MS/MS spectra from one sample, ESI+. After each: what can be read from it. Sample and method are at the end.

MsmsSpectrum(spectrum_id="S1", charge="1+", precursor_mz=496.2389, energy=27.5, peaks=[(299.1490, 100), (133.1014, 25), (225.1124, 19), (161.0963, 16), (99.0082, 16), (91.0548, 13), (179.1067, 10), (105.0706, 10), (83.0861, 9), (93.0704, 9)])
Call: Ion C21H38NO12+, likely [M+NH4]+ of C21H34O12; structure open. Estimated probability 0.99.
Assigned peaks: 299.1490 C15H23O6+; 225.1124 C12H17O4+; 179.1067 C11H15O2+; 161.0963 C11H13O+; 133.1014 C10H13+; 105.0706 C8H9+; 99.0082 C4H3O3+; 93.0704 C7H9+; 91.0548 C7H7+; 83.0861 C6H11+

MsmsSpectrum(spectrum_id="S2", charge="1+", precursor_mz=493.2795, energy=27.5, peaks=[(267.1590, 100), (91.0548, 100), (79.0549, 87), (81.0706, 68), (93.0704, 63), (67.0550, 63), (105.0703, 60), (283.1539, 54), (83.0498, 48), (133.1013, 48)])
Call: Tentative composition C27H41O8+. Estimated probability 0.78.
Assigned peaks: 283.1539 C15H23O5+; 267.1590 C15H23O4+; 133.1013 C10H13+; 105.0703 C8H9+; 93.0704 C7H9+; 91.0548 C7H7+; 83.0498 C5H7O+; 81.0706 C6H9+; 79.0549 C6H7+; 67.0550 C5H7+

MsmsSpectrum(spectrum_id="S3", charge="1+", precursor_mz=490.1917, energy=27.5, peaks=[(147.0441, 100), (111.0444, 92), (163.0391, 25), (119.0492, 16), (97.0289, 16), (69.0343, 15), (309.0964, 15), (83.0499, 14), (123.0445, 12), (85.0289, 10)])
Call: Ion C21H32NO12+, likely [M+NH4]+ of C21H28O12; structure open. Estimated probability 0.97.
Assigned peaks: 163.0391 C9H7O3+; 147.0441 C9H7O2+; 123.0445 C7H7O2+; 119.0492 C8H7O+; 111.0444 C6H7O2+; 97.0289 C5H5O2+; 85.0289 C4H5O2+; 83.0499 C5H7O+; 69.0343 C4H5O+

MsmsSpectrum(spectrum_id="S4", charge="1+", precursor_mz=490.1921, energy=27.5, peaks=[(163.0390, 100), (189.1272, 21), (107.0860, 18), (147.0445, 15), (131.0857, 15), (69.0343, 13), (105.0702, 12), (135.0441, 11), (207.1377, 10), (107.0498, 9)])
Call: Ion C21H32NO12+, likely [M+NH4]+ of C21H28O12; structure open. Estimated probability 0.98.
Assigned peaks: 207.1377 C13H19O2+; 189.1272 C13H17O+; 163.0390 C9H7O3+; 147.0445 C9H7O2+; 135.0441 C8H7O2+; 131.0857 C10H11+; 107.0860 C8H11+; 107.0498 C7H7O+; 105.0702 C8H9+; 69.0343 C4H5O+

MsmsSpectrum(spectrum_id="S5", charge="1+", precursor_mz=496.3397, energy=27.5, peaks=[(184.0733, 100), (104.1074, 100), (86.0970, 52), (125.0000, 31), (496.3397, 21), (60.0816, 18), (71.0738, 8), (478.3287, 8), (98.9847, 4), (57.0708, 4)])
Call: Lipid: LPC 16:0 (C24H50NO7P, [M+H]+).
Assigned peaks: 496.3397 C24H51NO7P+ precursor; 184.0733 C5H15NO4P+; 125.0000 C2H6O4P+; 104.1074 C5H14NO+; 98.9847 H4O4P+; 86.0970 C5H12N+; 60.0816 C3H10N+

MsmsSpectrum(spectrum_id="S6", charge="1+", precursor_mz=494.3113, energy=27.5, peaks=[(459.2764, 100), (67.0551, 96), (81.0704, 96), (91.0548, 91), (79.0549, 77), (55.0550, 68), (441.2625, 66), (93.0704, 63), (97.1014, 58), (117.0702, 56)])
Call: Ion formula C27H44NO7+; adduct and structure open. Estimated probability 0.97.
Assigned peaks: 459.2764 C27H39O6+; 117.0702 C9H9+; 97.1014 C7H13+; 93.0704 C7H9+; 91.0548 C7H7+; 81.0704 C6H9+; 79.0549 C6H7+; 67.0551 C5H7+; 55.0550 C4H7+

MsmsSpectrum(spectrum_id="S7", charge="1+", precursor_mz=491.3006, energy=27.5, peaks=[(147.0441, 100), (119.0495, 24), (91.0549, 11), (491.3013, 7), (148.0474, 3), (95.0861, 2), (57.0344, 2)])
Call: Ion formula C28H43O7+; adduct and structure open. Estimated probability 0.98.
Assigned peaks: 491.3013 C28H43O7+ precursor; 147.0441 C9H7O2+; 119.0495 C8H7O+; 91.0549 C7H7+

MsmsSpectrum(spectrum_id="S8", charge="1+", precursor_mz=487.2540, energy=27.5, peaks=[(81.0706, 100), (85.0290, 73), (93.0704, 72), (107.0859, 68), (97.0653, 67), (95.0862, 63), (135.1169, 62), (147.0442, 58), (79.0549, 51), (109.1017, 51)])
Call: Ion formula C24H39O10+; adduct and structure open. Estimated probability 0.95.
Assigned peaks: 147.0442 C9H7O2+; 135.1169 C10H15+; 109.1017 C8H13+; 107.0859 C8H11+; 97.0653 C6H9O+; 95.0862 C7H11+; 93.0704 C7H9+; 85.0290 C4H5O2+; 81.0706 C6H9+; 79.0549 C6H7+

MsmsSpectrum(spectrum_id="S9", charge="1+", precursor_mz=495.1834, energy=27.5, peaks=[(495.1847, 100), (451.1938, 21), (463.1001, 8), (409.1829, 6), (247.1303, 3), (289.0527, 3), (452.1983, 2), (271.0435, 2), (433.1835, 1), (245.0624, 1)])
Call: Ion C22H32NaO11+, likely [M+Na]+ of C22H32O11; structure open. Estimated probability 0.91.
Assigned peaks: 495.1847 C22H32NaO11+ precursor; 451.1938 C21H32NaO9+; 433.1835 C21H30NaO8+; 271.0435 C9H12NaO8+; 247.1303 C13H20NaO3+

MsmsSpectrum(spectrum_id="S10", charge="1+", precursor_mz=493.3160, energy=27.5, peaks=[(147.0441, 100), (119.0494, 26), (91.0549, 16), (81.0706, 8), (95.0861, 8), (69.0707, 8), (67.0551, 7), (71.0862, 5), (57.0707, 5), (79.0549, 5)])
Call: Ion formula C28H45O7+; adduct and structure open. Class: Cinnamic acids and derivatives. Estimated probability 1.00.
Assigned peaks: 147.0441 C9H7O2+; 119.0494 C8H7O+; 95.0861 C7H11+; 91.0549 C7H7+; 81.0706 C6H9+; 79.0549 C6H7+; 71.0862 C5H11+; 69.0707 C5H9+; 67.0551 C5H7+; 57.0707 C4H9+

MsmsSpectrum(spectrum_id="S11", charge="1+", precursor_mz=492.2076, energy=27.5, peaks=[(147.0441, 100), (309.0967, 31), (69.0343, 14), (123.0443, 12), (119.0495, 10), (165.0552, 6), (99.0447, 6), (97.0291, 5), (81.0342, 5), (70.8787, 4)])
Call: Ion C21H34NO12+, likely [M+NH4]+ of C21H30O12; structure open. Class: Fatty Acyls. Estimated probability 0.99.
Assigned peaks: 165.0552 C9H9O3+; 147.0441 C9H7O2+; 123.0443 C7H7O2+; 119.0495 C8H7O+; 99.0447 C5H7O2+; 97.0291 C5H5O2+; 81.0342 C5H5O+; 69.0343 C4H5O+

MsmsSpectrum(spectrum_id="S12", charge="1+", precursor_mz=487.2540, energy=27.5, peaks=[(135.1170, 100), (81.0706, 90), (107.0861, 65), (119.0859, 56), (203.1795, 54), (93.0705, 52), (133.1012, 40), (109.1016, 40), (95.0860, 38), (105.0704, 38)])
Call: Ion formula C24H39O10+; adduct and structure open. Estimated probability 0.95.
Assigned peaks: 203.1795 C15H23+; 135.1170 C10H15+; 133.1012 C10H13+; 119.0859 C9H11+; 109.1016 C8H13+; 107.0861 C8H11+; 105.0704 C8H9+; 95.0860 C7H11+; 93.0705 C7H9+; 81.0706 C6H9+

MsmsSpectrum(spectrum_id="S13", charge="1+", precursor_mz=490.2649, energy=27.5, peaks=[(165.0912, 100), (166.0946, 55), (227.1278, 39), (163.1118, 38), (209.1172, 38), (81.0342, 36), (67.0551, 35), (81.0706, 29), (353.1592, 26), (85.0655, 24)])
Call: Ion C23H40NO10+, likely [M+NH4]+ of C23H36O10; structure open. Estimated probability 0.93.
Assigned peaks: 227.1278 C12H19O4+; 209.1172 C12H17O3+; 165.0912 C10H13O2+; 163.1118 C11H15O+; 85.0655 C5H9O+; 81.0706 C6H9+; 81.0342 C5H5O+; 67.0551 C5H7+

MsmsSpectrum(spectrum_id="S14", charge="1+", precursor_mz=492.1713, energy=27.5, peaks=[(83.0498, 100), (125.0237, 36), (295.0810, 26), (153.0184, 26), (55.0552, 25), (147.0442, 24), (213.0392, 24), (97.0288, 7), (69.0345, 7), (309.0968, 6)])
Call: Ion C20H30NO13+, likely [M+NH4]+ of C20H26O13; structure open. Estimated probability 0.98.
Assigned peaks: 309.0968 C15H17O7+; 295.0810 C14H15O7+; 213.0392 C9H9O6+; 153.0184 C7H5O4+; 147.0442 C9H7O2+; 125.0237 C6H5O3+; 97.0288 C5H5O2+; 83.0498 C5H7O+; 69.0345 C4H5O+; 55.0552 C4H7+

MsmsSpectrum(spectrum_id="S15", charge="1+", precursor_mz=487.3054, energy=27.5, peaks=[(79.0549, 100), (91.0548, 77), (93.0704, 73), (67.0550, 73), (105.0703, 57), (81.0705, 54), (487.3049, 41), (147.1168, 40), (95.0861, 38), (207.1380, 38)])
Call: Ion formula C29H43O6+; adduct and structure open. Estimated probability 0.95.
Assigned peaks: 487.3049 C29H43O6+ precursor; 207.1380 C13H19O2+; 147.1168 C11H15+; 105.0703 C8H9+; 95.0861 C7H11+; 93.0704 C7H9+; 91.0548 C7H7+; 81.0705 C6H9+; 79.0549 C6H7+; 67.0550 C5H7+

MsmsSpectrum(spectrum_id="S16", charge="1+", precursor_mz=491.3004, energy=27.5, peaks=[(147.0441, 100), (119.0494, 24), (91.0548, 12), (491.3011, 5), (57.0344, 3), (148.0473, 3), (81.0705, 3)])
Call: Ion formula C28H43O7+; adduct and structure open. Estimated probability 0.98.
Assigned peaks: 491.3011 C28H43O7+ precursor; 147.0441 C9H7O2+; 119.0494 C8H7O+; 91.0548 C7H7+

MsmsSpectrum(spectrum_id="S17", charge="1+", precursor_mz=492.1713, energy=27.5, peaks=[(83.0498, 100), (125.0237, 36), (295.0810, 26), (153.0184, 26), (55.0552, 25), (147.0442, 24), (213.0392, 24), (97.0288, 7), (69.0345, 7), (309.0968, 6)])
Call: Ion C20H30NO13+, likely [M+NH4]+ of C20H26O13; structure open. Estimated probability 0.98.
Assigned peaks: 309.0968 C15H17O7+; 295.0810 C14H15O7+; 213.0392 C9H9O6+; 153.0184 C7H5O4+; 147.0442 C9H7O2+; 125.0237 C6H5O3+; 97.0288 C5H5O2+; 83.0498 C5H7O+; 69.0345 C4H5O+; 55.0552 C4H7+

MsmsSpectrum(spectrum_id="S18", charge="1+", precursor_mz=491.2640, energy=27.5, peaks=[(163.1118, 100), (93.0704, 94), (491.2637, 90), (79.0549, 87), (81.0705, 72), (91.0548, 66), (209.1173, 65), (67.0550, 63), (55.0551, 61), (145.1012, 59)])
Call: Formula C27H38O8 ([M+H]+), rings plus double bonds: 9. No structure assigned.
Assigned peaks: 491.2637 C27H39O8+ precursor; 209.1173 C12H17O3+; 163.1118 C11H15O+; 145.1012 C11H13+; 93.0704 C7H9+; 91.0548 C7H7+; 81.0705 C6H9+; 79.0549 C6H7+; 67.0550 C5H7+; 55.0551 C4H7+

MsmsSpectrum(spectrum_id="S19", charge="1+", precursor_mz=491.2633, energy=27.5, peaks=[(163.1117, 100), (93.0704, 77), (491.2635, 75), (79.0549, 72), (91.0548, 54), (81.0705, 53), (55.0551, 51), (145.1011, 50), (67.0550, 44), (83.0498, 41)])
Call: Ion C27H39O8+; neutral C27H38O8, RDBE 9; structure open.
Assigned peaks: 491.2635 C27H39O8+ precursor; 163.1117 C11H15O+; 145.1011 C11H13+; 93.0704 C7H9+; 91.0548 C7H7+; 83.0498 C5H7O+; 81.0705 C6H9+; 79.0549 C6H7+; 67.0550 C5H7+; 55.0551 C4H7+

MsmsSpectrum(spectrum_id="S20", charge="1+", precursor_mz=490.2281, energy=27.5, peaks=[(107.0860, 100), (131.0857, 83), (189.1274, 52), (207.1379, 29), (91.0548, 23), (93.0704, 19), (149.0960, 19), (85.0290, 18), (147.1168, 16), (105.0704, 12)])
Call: Ion C22H36NO11+, likely [M+NH4]+ of C22H32O11; structure open. Estimated probability 0.98.
Assigned peaks: 207.1379 C13H19O2+; 189.1274 C13H17O+; 149.0960 C10H13O+; 147.1168 C11H15+; 131.0857 C10H11+; 107.0860 C8H11+; 105.0704 C8H9+; 93.0704 C7H9+; 91.0548 C7H7+; 85.0290 C4H5O2+

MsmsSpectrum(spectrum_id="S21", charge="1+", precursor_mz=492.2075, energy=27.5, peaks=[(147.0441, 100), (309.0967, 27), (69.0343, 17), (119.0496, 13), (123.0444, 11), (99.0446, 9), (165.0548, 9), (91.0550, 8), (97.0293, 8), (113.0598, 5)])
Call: Ion C21H34NO12+, likely [M+NH4]+ of C21H30O12; structure open. Class: Fatty Acyls. Estimated probability 0.99.
Assigned peaks: 165.0548 C9H9O3+; 147.0441 C9H7O2+; 123.0444 C7H7O2+; 119.0496 C8H7O+; 113.0598 C6H9O2+; 99.0446 C5H7O2+; 97.0293 C5H5O2+; 91.0550 C7H7+; 69.0343 C4H5O+

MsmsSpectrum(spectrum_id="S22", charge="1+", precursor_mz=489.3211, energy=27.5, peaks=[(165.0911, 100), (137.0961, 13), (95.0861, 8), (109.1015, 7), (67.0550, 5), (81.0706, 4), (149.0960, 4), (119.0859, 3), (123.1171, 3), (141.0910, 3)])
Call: Ion formula C29H45O6+; adduct and structure open. Class: Prenol lipids. Estimated probability 0.99.
Assigned peaks: 165.0911 C10H13O2+; 137.0961 C9H13O+; 109.1015 C8H13+; 95.0861 C7H11+; 81.0706 C6H9+; 67.0550 C5H7+

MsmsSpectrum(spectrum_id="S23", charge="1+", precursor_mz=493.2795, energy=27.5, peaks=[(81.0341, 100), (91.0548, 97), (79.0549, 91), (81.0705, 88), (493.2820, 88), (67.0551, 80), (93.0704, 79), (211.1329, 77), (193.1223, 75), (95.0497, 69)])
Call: Tentative composition C27H41O8+. Estimated probability 0.81.
Assigned peaks: 493.2820 C27H41O8+ precursor; 211.1329 C12H19O3+; 193.1223 C12H17O2+; 95.0497 C6H7O+; 93.0704 C7H9+; 91.0548 C7H7+; 81.0705 C6H9+; 81.0341 C5H5O+; 79.0549 C6H7+; 67.0551 C5H7+

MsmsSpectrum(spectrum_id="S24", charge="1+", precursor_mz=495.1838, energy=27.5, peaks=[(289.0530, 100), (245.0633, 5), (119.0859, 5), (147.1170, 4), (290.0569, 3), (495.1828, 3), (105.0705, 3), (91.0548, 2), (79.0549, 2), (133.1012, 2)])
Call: Ion C22H32NaO11+, likely [M+Na]+ of C22H32O11; structure open. Estimated probability 0.95.
Assigned peaks: 495.1828 C22H32NaO11+ precursor; 289.0530 C9H14NaO9+; 245.0633 C8H14NaO7+; 119.0859 C9H11+

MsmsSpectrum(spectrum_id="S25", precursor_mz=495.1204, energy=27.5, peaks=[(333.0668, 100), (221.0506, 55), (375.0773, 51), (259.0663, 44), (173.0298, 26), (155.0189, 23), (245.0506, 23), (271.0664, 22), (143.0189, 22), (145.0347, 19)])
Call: No confident match or formula.

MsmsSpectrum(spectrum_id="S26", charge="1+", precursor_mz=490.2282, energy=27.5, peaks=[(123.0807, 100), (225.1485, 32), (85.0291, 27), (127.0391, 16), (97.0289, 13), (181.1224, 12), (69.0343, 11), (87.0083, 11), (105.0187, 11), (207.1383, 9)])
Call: Ion C22H36NO11+, likely [M+NH4]+ of C22H32O11; structure open. Estimated probability 0.97.
Assigned peaks: 225.1485 C13H21O3+; 207.1383 C13H19O2+; 181.1224 C11H17O2+; 127.0391 C6H7O3+; 123.0807 C8H11O+; 105.0187 C3H5O4+; 97.0289 C5H5O2+; 87.0083 C3H3O3+; 85.0291 C4H5O2+; 69.0343 C4H5O+

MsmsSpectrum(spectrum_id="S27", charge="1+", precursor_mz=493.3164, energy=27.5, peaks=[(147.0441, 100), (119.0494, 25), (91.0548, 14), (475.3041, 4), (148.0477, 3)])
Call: Ion formula C28H45O7+; adduct and structure open. Class: Cinnamic acids and derivatives. Estimated probability 1.00.
Assigned peaks: 147.0441 C9H7O2+; 119.0494 C8H7O+; 91.0548 C7H7+

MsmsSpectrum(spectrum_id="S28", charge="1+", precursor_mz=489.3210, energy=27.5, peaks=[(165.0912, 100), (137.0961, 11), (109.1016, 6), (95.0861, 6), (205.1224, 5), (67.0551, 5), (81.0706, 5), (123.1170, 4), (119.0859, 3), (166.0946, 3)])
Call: Ion formula C29H45O6+; adduct and structure open. Class: Prenol lipids. Estimated probability 0.99.
Assigned peaks: 205.1224 C13H17O2+; 165.0912 C10H13O2+; 137.0961 C9H13O+; 109.1016 C8H13+; 95.0861 C7H11+; 81.0706 C6H9+; 67.0551 C5H7+

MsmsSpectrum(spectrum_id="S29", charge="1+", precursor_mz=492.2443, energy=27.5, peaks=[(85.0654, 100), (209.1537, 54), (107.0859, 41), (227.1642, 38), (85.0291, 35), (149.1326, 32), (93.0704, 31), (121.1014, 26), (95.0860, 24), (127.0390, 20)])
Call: Ion C22H38NO11+, likely [M+NH4]+ of C22H34O11; structure open. Estimated probability 0.96.
Assigned peaks: 227.1642 C13H23O3+; 209.1537 C13H21O2+; 149.1326 C11H17+; 127.0390 C6H7O3+; 121.1014 C9H13+; 107.0859 C8H11+; 95.0860 C7H11+; 93.0704 C7H9+; 85.0654 C5H9O+; 85.0291 C4H5O2+

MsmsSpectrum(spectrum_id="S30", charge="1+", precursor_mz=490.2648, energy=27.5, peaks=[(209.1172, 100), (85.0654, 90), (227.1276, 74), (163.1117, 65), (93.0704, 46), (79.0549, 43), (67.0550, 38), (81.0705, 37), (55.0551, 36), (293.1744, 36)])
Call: Ion C23H40NO10+, likely [M+NH4]+ of C23H36O10; structure open. Estimated probability 0.96.
Assigned peaks: 227.1276 C12H19O4+; 209.1172 C12H17O3+; 163.1117 C11H15O+; 93.0704 C7H9+; 85.0654 C5H9O+; 81.0705 C6H9+; 79.0549 C6H7+; 67.0550 C5H7+; 55.0551 C4H7+

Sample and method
Source given for the study: Lygodium japonicum
Mass spectrometer: Q Exactive
Project: Reference metabolome of Lygodium japonicum, several tissues, redundant spectra removed
